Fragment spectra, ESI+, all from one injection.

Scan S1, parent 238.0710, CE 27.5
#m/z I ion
68.0504 40 C4H6N+ (loss of C7H6O5)
79.0550 79 C6H7+ (loss of C5H5NO5)
83.0499 44 C5H7O+ (loss of C6H5NO4)
94.0658 45 C6H8N+ (loss of C5H4O5)
96.0450 437 C5H6NO+ (loss of C6H6O4)
96.0812 35
106.0656 63 C7H8N+ (loss of C4H4O5)
107.0496 54 C7H7O+ (loss of C4H5NO4)
110.0605 57 C6H8NO+ (loss of C5H4O4)
111.0446 31 C6H7O2+ (loss of C5H5NO3)
112.0394 34 C5H6NO2+ (loss of C6H6O3)
120.0807 32 C8H10N+ (loss of C3H2O5)
122.0603 122 C7H8NO+ (loss of C4H4O4)
124.0761 53 C7H10NO+ (loss of C4H2O4)
133.0289 46 C8H5O2+ (loss of C3H7NO3)
134.0602 82 C8H8NO+ (loss of C3H4O4)
138.0550 45 C7H8NO2+ (loss of C4H4O3)
148.0752 33 C9H10NO+ (loss of C2H2O4)
150.0550 83 C8H8NO2+ (loss of C3H4O3)
152.0710 44 C8H10NO2+ (loss of C3H2O3)
166.0501 651 C8H8NO3+ (loss of C3H4O2)
176.0706 72 C10H10NO2+ (loss of CH2O3)
178.0501 155 C9H8NO3+ (loss of C2H4O2)
179.0339 70 C9H7O4+ (loss of C2H5NO)
182.0448 40 C8H8NO4+ (loss of C3H4O)
196.0606 195 C9H10NO4+ (loss of C2H2O)
197.0447 322 C9H9O5+ (loss of C2H3N)
238.0711 1000 C11H12NO5+ (precursor)
Result: Composition C11H12NO5+; not identified further.

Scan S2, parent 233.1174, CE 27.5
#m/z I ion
67.0551 68 C5H7+ (loss of C9H10O3)
69.0342 91 C4H5O+ (loss of C10H12O2)
79.0550 103 C6H7+ (loss of C8H10O3)
81.0707 79 C6H9+ (loss of C8H8O3)
91.0549 162 C7H7+ (loss of C7H10O3)
93.0705 132 C7H9+ (loss of C7H8O3)
95.0498 93 C6H7O+ (loss of C8H10O2)
105.0703 325 C8H9+ (loss of C6H8O3)
107.0497 103 C7H7O+ (loss of C7H10O2)
107.0859 79 C8H11+ (loss of C6H6O3)
117.0703 146 C9H9+ (loss of C5H8O3)
119.0859 145 C9H11+ (loss of C5H6O3)
121.0651 113 C8H9O+ (loss of C6H8O2)
129.0701 80 C10H9+ (loss of C4H8O3)
130.0780 96
131.0858 176 C10H11+ (loss of C4H6O3)
133.1015 109 C10H13+ (loss of C4H4O3)
145.0650 73 C10H9O+ (loss of C4H8O2)
145.1013 592 C11H13+ (loss of C3H4O3)
147.1170 73
159.1171 197 C12H15+ (loss of C2H2O3)
163.1117 319 C11H15O+ (loss of C3H2O2)
169.1013 85 C13H13+ (loss of CH2O2 + H2O)
173.0964 1000 C12H13O+ (loss of C2H4O2)
173.1314 74
187.1119 283 C13H15O+ (loss of CH2O2)
215.1068 219 C14H15O2+ (loss of H2O)
233.1169 247 C14H17O3+ (precursor)
Result: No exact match. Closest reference: Leucodin, CC1=C2C(=O)CC(C)=C2C2OC(=O)C(C)C2CC1 ([M+H]+ 247.1329), shifted by -14.0157 (-CH2). So [M+H]+ of C14H16O3. Reads as one CH2 fewer (demethylated form or lower homolog). The scaffold is a hypothesis.

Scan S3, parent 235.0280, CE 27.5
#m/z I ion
57.0708 65 C4H9+ (loss of C5H6OS3)
58.9959 104 C2H3S+ (loss of C7H12OS2)
61.0115 165 C2H5S+ (loss of C7H10OS2)
67.0551 66 C5H7+ (loss of C4H8OS3)
69.0707 143 C5H9+ (loss of C4H6OS3)
73.0115 109 C3H5S+ (loss of C6H10OS2)
79.0550 70 C6H7+ (loss of C3H8OS3)
95.0498 28
96.0575 29
97.0112 39
97.0654 70 C6H9O+ (loss of C3H6S3)
99.0268 66 C5H7S+ (loss of C4H8OS2)
101.0425 114 C5H9S+ (loss of C4H6OS2)
103.9753 28
104.9832 217 C3H5S2+ (loss of C6H10OS)
109.1015 40 C8H13+ (loss of CH2OS3)
111.0267 147 C6H7S+ (loss of C3H8OS2)
112.0346 180
113.0424 1000 C6H9S+ (loss of C3H6OS2)
115.0213 37
129.0371 152 C6H9OS+ (loss of C3H6S2)
130.0450 96
131.0531 43 C6H11OS+ (loss of C3H4S2)
142.9985 136 C6H7S2+ (loss of C3H8OS)
144.0065 62
161.0093 76 C6H9OS2+ (loss of C3H6S)
179.1070 35
235.0278 72 C9H15OS3+ (precursor)
Result: Composition C9H15OS3+; not identified further.
Chance of each structure for C9H14OS3 [M+H]+: Ajoene, C=CCSSC=CC[S+]([O-])CC=C: 30%; none of these: 70%

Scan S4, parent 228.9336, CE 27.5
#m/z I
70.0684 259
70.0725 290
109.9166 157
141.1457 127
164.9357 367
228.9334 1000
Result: Unknown.

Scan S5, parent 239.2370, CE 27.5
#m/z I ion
55.0551 224 C4H7+ (loss of C12H24O)
57.0708 1000 C4H9+ (loss of C12H22O)
65.0396 10
67.0551 465 C5H7+ (loss of C11H24O)
69.0707 235 C5H9+ (loss of C11H22O)
71.0501 12
71.0863 598 C5H11+ (loss of C11H20O)
79.0549 41 C6H7+ (loss of C10H24O)
81.0706 540 C6H9+ (loss of C10H22O)
83.0862 274 C6H11+ (loss of C10H20O)
85.0654 30
85.1019 305 C6H13+ (loss of C10H18O)
91.0548 11
93.0706 21
95.0861 703 C7H11+ (loss of C9H20O)
97.1017 117 C7H13+ (loss of C9H18O)
99.0809 15
109.1016 256 C8H13+ (loss of C8H18O)
111.1173 20
123.1171 70 C9H15+ (loss of C7H16O)
137.1323 17
239.2362 18 C16H31O+ (precursor)
Result: Composition C16H31O+; not identified further.

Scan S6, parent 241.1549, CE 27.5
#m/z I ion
58.0660 169 C3H8N+ (loss of C9H13NO3)
70.0659 28 C4H8N+ (loss of C8H13NO3)
81.0343 5
84.0815 98 C5H10N+ (loss of C7H11NO3)
98.0607 5
98.0970 12 C6H12N+ (loss of C6H9NO3)
100.1126 6
104.1074 17 C5H14NO+ (loss of C7H7NO2)
128.1072 32 C7H14NO+ (loss of C5H7NO2)
144.1019 13 C7H14NO2+ (loss of C5H7NO)
168.1022 11 C9H14NO2+ (loss of C3H7NO)
196.0968 52 C10H14NO3+ (loss of C2H7N)
241.1548 1000 C12H21N2O3+ (precursor)
Result: Composition C12H21N2O3+; not identified further.
Chance of each structure: N,N-dimethyl-prolyl-proline, C[N+]1(C)CCCC1C(=O)N1CCCC1C(=O)O as [M]+: 30%; CN(C)CCC=CC(=O)N1CCCC1C(=O)O as [M+H]+ (in silico): 3%; none of these: 67%

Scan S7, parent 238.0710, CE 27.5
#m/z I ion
79.0550 79 C6H7+ (loss of C5H5NO5)
83.0499 38 C5H7O+ (loss of C6H5NO4)
94.0657 48 C6H8N+ (loss of C5H4O5)
96.0450 380 C5H6NO+ (loss of C6H6O4)
96.0811 33
106.0656 46 C7H8N+ (loss of C4H4O5)
107.0495 53 C7H7O+ (loss of C4H5NO4)
110.0602 48 C6H8NO+ (loss of C5H4O4)
112.0398 43 C5H6NO2+ (loss of C6H6O3)
120.0808 35 C8H10N+ (loss of C3H2O5)
122.0604 111 C7H8NO+ (loss of C4H4O4)
124.0761 41 C7H10NO+ (loss of C4H2O4)
133.0286 42 C8H5O2+ (loss of C3H7NO3)
134.0602 60 C8H8NO+ (loss of C3H4O4)
138.0551 37 C7H8NO2+ (loss of C4H4O3)
148.0755 34 C9H10NO+ (loss of C2H2O4)
150.0554 68 C8H8NO2+ (loss of C3H4O3)
151.0388 36 C8H7O3+ (loss of C3H5NO2)
152.0705 41 C8H10NO2+ (loss of C3H2O3)
166.0501 633 C8H8NO3+ (loss of C3H4O2)
176.0712 56 C10H10NO2+ (loss of CH2O3)
178.0501 158 C9H8NO3+ (loss of C2H4O2)
179.0340 65 C9H7O4+ (loss of C2H5NO)
182.0444 40 C8H8NO4+ (loss of C3H4O)
196.0606 150 C9H10NO4+ (loss of C2H2O)
197.0446 317 C9H9O5+ (loss of C2H3N)
220.0593 36
238.0710 1000 C11H12NO5+ (precursor)
Result: Composition C11H12NO5+; not identified further.

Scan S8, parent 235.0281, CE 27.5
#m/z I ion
57.0708 107 C4H9+ (loss of C5H6OS3)
58.9959 52 C2H3S+ (loss of C7H12OS2)
61.0115 90 C2H5S+ (loss of C7H10OS2)
67.0552 56 C5H7+ (loss of C4H8OS3)
69.0707 329 C5H9+ (loss of C4H6OS3)
69.9898 25
73.0115 36
79.0550 83 C6H7+ (loss of C3H8OS3)
81.0704 32
91.0549 35
93.0705 63 C7H9+ (loss of C2H6OS3)
95.0499 25
97.0112 33
99.0269 41 C5H7S+ (loss of C4H8OS2)
101.0426 45 C5H9S+ (loss of C4H6OS2)
104.9833 153 C3H5S2+ (loss of C6H10OS)
111.0268 151 C6H7S+ (loss of C3H8OS2)
112.0346 178
113.0424 1000 C6H9S+ (loss of C3H6OS2)
121.1015 35
129.0371 76 C6H9OS+ (loss of C3H6S2)
130.0454 39
142.9986 139 C6H7S2+ (loss of C3H8OS)
144.0064 70
145.0143 58 C6H9S2+ (loss of C3H6OS)
161.0091 61 C6H9OS2+ (loss of C3H6S)
179.1068 73
235.0281 71 C9H15OS3+ (precursor)
Result: Composition C9H15OS3+; not identified further.
Chance of each structure for C9H14OS3 [M+H]+: Ajoene, C=CCSSC=CC[S+]([O-])CC=C: 30%; none of these: 70%

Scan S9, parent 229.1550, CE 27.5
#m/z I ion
55.0187 7
56.9657 57
58.0660 60 C3H8N+ (loss of C8H13NO3)
59.0737 14
60.0817 72 C3H10N+ (loss of C8H11NO3)
68.0501 9
70.0660 354 C4H8N+ (loss of C7H13NO3)
72.0813 20 C4H10N+ (loss of C7H11NO3)
84.0450 11
84.0814 10
86.0971 11
96.0815 20 C6H10N+ (loss of C5H11NO3)
98.9759 81
114.0554 44 C5H8NO2+ (loss of C6H13NO)
114.0915 20 C6H12NO+ (loss of C5H9NO2)
116.0709 9
116.9864 48
119.0191 12
124.0759 31 C7H10NO+ (loss of C4H11NO2)
134.9964 16
142.0864 328 C7H12NO2+ (loss of C4H9NO)
160.0645 9
170.0813 14
183.1127 9
189.0439 8
206.0707 10
224.0810 15
229.1548 1000 C11H21N2O3+ (precursor)
Result: Composition C11H21N2O3+; not identified further.
Chance of each structure for C11H20N2O3 [M]+: Tmap, CC(C(=O)N1CCCC1C(=O)[O-])[N+](C)(C)C: 30%; none of these: 70%

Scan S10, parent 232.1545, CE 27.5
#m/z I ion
57.0344 14
60.0817 74 C3H10N+ (loss of C8H12O4)
70.0659 10
72.0817 13
84.0814 13
85.0291 1000 C4H5O2+ (loss of C7H17NO2)
86.0972 27
87.1003 18
144.1020 21
173.0811 100 C8H13O4+ (loss of C3H9N)
232.1546 224 C11H22NO4+ (precursor)
Result: CAR 4:0, C11H21NO4, [M+H]+; acylcarnitine by its class-specific fragments.

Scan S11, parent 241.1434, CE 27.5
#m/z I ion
57.0345 170 C3H5O+ (loss of C10H16O3)
71.0499 400 C4H7O+ (loss of C9H14O3)
79.0549 192 C6H7+ (loss of C7H14O4)
81.0706 483 C6H9+ (loss of C7H12O4)
83.0498 167 C5H7O+ (loss of C8H14O3)
85.0655 204 C5H9O+ (loss of C8H12O3)
93.0704 343 C7H9+ (loss of C6H12O4)
95.0861 815 C7H11+ (loss of C6H10O4)
99.0446 908 C5H7O2+ (loss of C8H14O2)
105.0703 759 C8H9+ (loss of C5H12O4)
107.0859 443 C8H11+ (loss of C5H10O4)
109.0651 240 C7H9O+ (loss of C6H12O3)
111.0808 248 C7H11O+ (loss of C6H10O3)
113.0601 556 C6H9O2+ (loss of C7H12O2)
119.0856 244 C9H11+ (loss of C4H10O4)
121.1015 940 C9H13+ (loss of C4H8O4)
123.0807 684 C8H11O+ (loss of C5H10O3)
125.0964 270 C8H13O+ (loss of C5H8O3)
135.1168 279 C10H15+ (loss of C3H6O4)
139.1120 279 C9H15O+ (loss of C4H6O3)
143.1065 213 C8H15O2+ (loss of C5H6O2)
145.1012 913 C11H13+ (loss of C2H8O4)
163.1119 1000 C11H15O+ (loss of C2H6O3)
167.1072 190 C10H15O2+ (loss of C3H6O2)
181.1222 585 C11H17O2+ (loss of C2H4O2)
205.1222 211 C13H17O2+ (loss of 2 H2O)
223.1324 173 C13H19O3+ (loss of H2O)
241.1442 220 C13H21O4+ (precursor)
Result: Ion C13H21O4+, likely [M+H]+ of C13H20O4; structure open.
Chance of each structure for C13H20O4 [M+H]+: 6,6-dimethylundecane-2,5,7,10-tetrone, CC(=O)CCC(=O)C(C)(C)C(=O)CCC(C)=O (in silico): 9%; tridecane-2,5,9,12-tetrone, CC(=O)CCC(=O)CCCC(=O)CCC(C)=O: 8%; none of these: 83%

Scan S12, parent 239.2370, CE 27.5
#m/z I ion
53.0396 13
55.0551 212 C4H7+ (loss of C12H24O)
57.0708 1000 C4H9+ (loss of C12H22O)
65.0394 15
67.0551 504 C5H7+ (loss of C11H24O)
69.0707 266 C5H9+ (loss of C11H22O)
70.0707 30
71.0863 652 C5H11+ (loss of C11H20O)
79.0549 42 C6H7+ (loss of C10H24O)
81.0706 544 C6H9+ (loss of C10H22O)
83.0862 298 C6H11+ (loss of C10H20O)
85.0655 43 C5H9O+ (loss of C11H22)
85.1019 298 C6H13+ (loss of C10H18O)
89.0604 33
91.0551 17
93.0707 27
95.0861 750 C7H11+ (loss of C9H20O)
97.1017 143 C7H13+ (loss of C9H18O)
99.0446 41
99.0811 26
109.1016 272 C8H13+ (loss of C8H18O)
111.1175 25
119.0859 13
123.1170 82 C9H15+ (loss of C7H16O)
133.0863 14
137.1331 22
169.1025 16
239.2379 18 C16H31O+ (precursor)
Result: Composition C16H31O+; not identified further.

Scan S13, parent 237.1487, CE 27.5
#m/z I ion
55.0187 11
55.0551 54 C4H7+ (loss of C10H14O3)
58.9958 13
61.0116 15
67.0550 22
69.0707 21
73.0115 26
79.0551 18
81.0706 27
83.0499 53 C5H7O+ (loss of C9H14O2)
83.0862 36
93.0705 12
95.0861 14
97.0654 11
101.0425 28
104.9833 39
107.0860 16
109.1018 13
111.0445 12
113.0424 37
115.0579 15
131.0529 14
139.0391 1000 C7H7O3+ (loss of C7H14)
163.0249 34
167.0706 36
179.1070 13
196.0426 15
237.1485 306 C14H21O3+ (precursor)
Result: Ion C14H21O3+, likely [M+H]+ of C14H20O3; structure open.
Chance of each structure for C14H20O3 [M+H]+: Heptylparaben, CCCCCCCOC(=O)c1ccc(O)cc1: 22%; 4-methoxy-5-methyl-6-[(E)-3-methylhex-1-enyl]pyran-2-one, CCCC(C)C=Cc1oc(=O)cc(OC)c1C: 5%; 4-(Heptyloxy)benzoic acid, CCCCCCCOc1ccc(C(=O)O)cc1: 4%; none of these: 69%

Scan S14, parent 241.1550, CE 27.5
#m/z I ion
56.9656 5
58.0661 180 C3H8N+ (loss of C9H13NO3)
70.0660 29 C4H8N+ (loss of C8H13NO3)
72.0816 5
81.0342 6
84.0815 103 C5H10N+ (loss of C7H11NO3)
98.0970 14 C6H12N+ (loss of C6H9NO3)
98.9757 10
100.1128 6
126.0546 5
128.1072 41 C7H14NO+ (loss of C5H7NO2)
144.1018 12 C7H14NO2+ (loss of C5H7NO)
168.1020 6
191.0225 5
196.0970 55 C10H14NO3+ (loss of C2H7N)
213.1602 5
241.1549 1000 C12H21N2O3+ (precursor)
Result: Composition C12H21N2O3+; not identified further.
Chance of each structure: N,N-dimethyl-prolyl-proline, C[N+]1(C)CCCC1C(=O)N1CCCC1C(=O)O as [M]+: 30%; CN(C)CCC=CC(=O)N1CCCC1C(=O)O as [M+H]+ (in silico): 3%; none of these: 67%

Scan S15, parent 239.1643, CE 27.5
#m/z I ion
55.0552 18
57.0708 22
67.0549 22
69.0706 21
79.0549 17
81.0707 43 C6H9+ (loss of C8H14O3)
85.0654 13
89.0604 32
91.0549 17
93.0705 27
95.0863 26
99.0446 1000 C5H7O2+ (loss of C9H16O)
105.0704 29
107.0861 18
109.1016 12
119.0861 29
121.0650 42 C8H9O+ (loss of C6H14O2)
121.1016 31
147.0806 111
149.0962 41 C10H13O+ (loss of C4H10O2)
161.1331 15
169.1018 16
183.1169 18
189.1277 145 C13H17O+ (loss of CH6O2)
195.1176 13
197.1328 20
221.1544 44 C14H21O2+ (loss of H2O)
239.1619 108 C14H23O3+ (precursor)
Result: Composition C14H23O3+; not identified further.

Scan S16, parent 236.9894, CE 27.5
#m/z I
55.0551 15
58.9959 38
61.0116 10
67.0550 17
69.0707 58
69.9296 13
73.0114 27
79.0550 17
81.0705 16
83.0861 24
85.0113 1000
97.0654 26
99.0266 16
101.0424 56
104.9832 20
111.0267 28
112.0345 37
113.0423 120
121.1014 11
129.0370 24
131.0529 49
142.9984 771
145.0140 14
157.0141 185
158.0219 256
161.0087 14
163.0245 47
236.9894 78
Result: Unassigned.

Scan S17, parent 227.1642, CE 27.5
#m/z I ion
55.0551 99 C4H7+ (loss of C9H16O3)
69.0707 112 C5H9+ (loss of C8H14O3)
71.0500 232 C4H7O+ (loss of C9H16O2)
73.0115 239
81.0706 165 C6H9+ (loss of C7H14O3)
86.0971 85
93.0705 201 C7H9+ (loss of C6H14O3)
95.0498 1000 C6H7O+ (loss of C7H16O2)
95.0860 147 C7H11+ (loss of C6H12O3)
97.0654 161 C6H9O+ (loss of C7H14O2)
99.0446 140 C5H7O2+ (loss of C8H16O)
99.0810 279 C6H11O+ (loss of C7H12O2)
100.0763 265
104.9832 85
105.0705 85 C8H9+ (loss of C5H14O3)
107.0860 205 C8H11+ (loss of C5H12O3)
109.0652 145 C7H9O+ (loss of C6H14O2)
121.1014 171 C9H13+ (loss of C4H10O3)
125.0964 216 C8H13O+ (loss of C5H10O2)
127.0758 142 C7H11O2+ (loss of C6H12O)
133.1014 332 C10H13+ (loss of C3H10O3)
139.1117 115 C9H15O+ (loss of C4H8O2)
153.0911 317 C9H13O2+ (loss of C4H10O)
171.1017 147 C9H15O3+ (loss of C4H8)
173.1326 137 C13H17+ (loss of 3 H2O)
191.1432 128 C13H19O+ (loss of 2 H2O)
209.1533 197 C13H21O2+ (loss of H2O)
227.1641 440 C13H23O3+ (precursor)
Result: Composition C13H23O3+; not identified further.

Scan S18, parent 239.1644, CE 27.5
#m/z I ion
55.0550 15
57.0706 14
67.0550 11
79.0550 21
81.0705 20
89.0604 12
91.0549 16
93.0705 23
95.0861 15
99.0446 1000 C5H7O2+ (loss of C9H16O)
105.0703 28
107.0859 20
119.0859 21
121.0650 40 C8H9O+ (loss of C6H14O2)
121.1016 34
133.0652 59
147.0806 120
149.0963 35
161.0965 10
174.1050 10
189.1276 144 C13H17O+ (loss of CH6O2)
221.1538 37
239.1628 90 C14H23O3+ (precursor)
Result: Composition C14H23O3+; not identified further.

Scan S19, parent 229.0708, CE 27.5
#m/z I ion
53.0395 15
67.0187 38
67.0551 26
69.0343 104 C4H5O+ (loss of C6H8O5)
70.0660 68
73.0115 51
73.0293 68 C3H5O2+ (loss of C7H8O4)
75.0072 22
79.0549 29
81.0705 16
86.0971 15
87.0447 35
95.0497 15
97.0290 185 C5H5O2+ (loss of C5H8O4)
97.0654 21
106.9789 16
109.1017 15
123.0082 22
123.0444 17
124.0159 37
125.0236 1000 C6H5O3+ (loss of C4H8O3)
135.0440 20
143.0340 66 C6H7O4+ (loss of C4H6O2)
151.0392 36
157.0498 480 C7H9O4+ (loss of C3H4O2)
169.0499 31
171.0289 26
197.0447 91 C9H9O5+ (loss of CH4O)
Result: Ion C10H13O6+, likely [M+H]+ of C10H12O6; structure open.

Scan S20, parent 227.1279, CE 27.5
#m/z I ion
55.0552 46 C4H7+ (loss of C8H12O4)
57.0708 29 C4H9+ (loss of C8H10O4)
67.0552 22 C5H7+ (loss of C7H12O4)
68.0265 48
69.0707 45 C5H9+ (loss of C7H10O4)
71.0499 19 C4H7O+ (loss of C8H12O3)
71.0864 45 C5H11+ (loss of C7H8O4)
73.0116 25
79.0549 42 C6H7+ (loss of C6H12O4)
81.0707 26 C6H9+ (loss of C6H10O4)
83.0498 44 C5H7O+ (loss of C7H12O3)
91.0549 24 C7H7+ (loss of C5H12O4)
93.0704 21 C7H9+ (loss of C5H10O4)
95.0499 19 C6H7O+ (loss of C6H12O3)
97.0654 50 C6H9O+ (loss of C6H10O3)
99.0810 22 C6H11O+ (loss of C6H8O3)
100.1126 59
111.0445 301 C6H7O2+ (loss of C6H12O2)
113.0422 39
125.0600 70 C7H9O2+ (loss of C5H10O2)
127.0394 36 C6H7O3+ (loss of C6H12O)
139.0391 61 C7H7O3+ (loss of C5H12O)
153.0548 120 C8H9O3+ (loss of C4H10O)
157.0500 21 C7H9O4+ (loss of C5H10)
167.0706 84 C9H11O3+ (loss of C3H8O)
181.1225 27 C11H17O2+ (loss of CH2O2)
209.1173 52 C12H17O3+ (loss of H2O)
227.1279 1000 C12H19O4+ (precursor)
Result: Ion C12H19O4+, likely [M+H]+ of C12H18O4; structure open.

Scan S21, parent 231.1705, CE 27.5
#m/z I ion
55.0552 105 C4H7+ (loss of C7H16N2O3)
70.0714 10
72.0816 1000 C4H10N+ (loss of C7H13NO3)
86.0971 50 C5H12N+ (loss of C6H11NO3)
132.1021 37
231.1708 31 C11H23N2O3+ (precursor)
Result: Ion C11H23N2O3+, likely [M+H]+ of C11H22N2O3; structure open.
Chance of each structure for C11H22N2O3 [M+H]+: Valylleucine, CC(C)CC(NC(=O)C(N)C(C)C)C(=O)O: 8%; ValylIsoleucine, CCC(C)C(NC(=O)C(N)C(C)C)C(=O)O: 5%; none of these: 87%

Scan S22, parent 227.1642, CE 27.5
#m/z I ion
55.0551 301 C4H7+ (loss of C9H16O3)
67.0551 411 C5H7+ (loss of C8H16O3)
69.0343 381 C4H5O+ (loss of C9H18O2)
69.0707 468 C5H9+ (loss of C8H14O3)
71.0500 419 C4H7O+ (loss of C9H16O2)
79.0549 458 C6H7+ (loss of C7H16O3)
81.0706 624 C6H9+ (loss of C7H14O3)
83.0499 216 C5H7O+ (loss of C8H16O2)
91.0547 272 C7H7+ (loss of C6H16O3)
93.0705 547 C7H9+ (loss of C6H14O3)
95.0862 489 C7H11+ (loss of C6H12O3)
97.1019 230 C7H13+ (loss of C6H10O3)
99.0447 205 C5H7O2+ (loss of C8H16O)
105.0704 257 C8H9+ (loss of C5H14O3)
107.0860 1000 C8H11+ (loss of C5H12O3)
109.1016 440 C8H13+ (loss of C5H10O3)
111.0809 209 C7H11O+ (loss of C6H12O2)
121.1014 433 C9H13+ (loss of C4H10O3)
125.0964 259 C8H13O+ (loss of C5H10O2)
133.1012 222 C10H13+ (loss of C3H10O3)
135.0805 268
149.1325 205 C11H17+ (loss of C2H6O3)
151.1119 290 C10H15O+ (loss of C3H8O2)
163.1482 233 C12H19+ (loss of CH2O2 + H2O)
173.1328 370 C13H17+ (loss of 3 H2O)
191.1430 418 C13H19O+ (loss of 2 H2O)
209.1536 198 C13H21O2+ (loss of H2O)
227.1642 233 C13H23O3+ (precursor)
Result: Ion C13H23O3+, likely [M+H]+ of C13H22O3; structure open.

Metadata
Organism listed for the study: Allium macrostemon
Mass spectrometer: Q Exactive
Study: Reference metabolome of Allium macrostemon, several tissues, redundant spectra removed
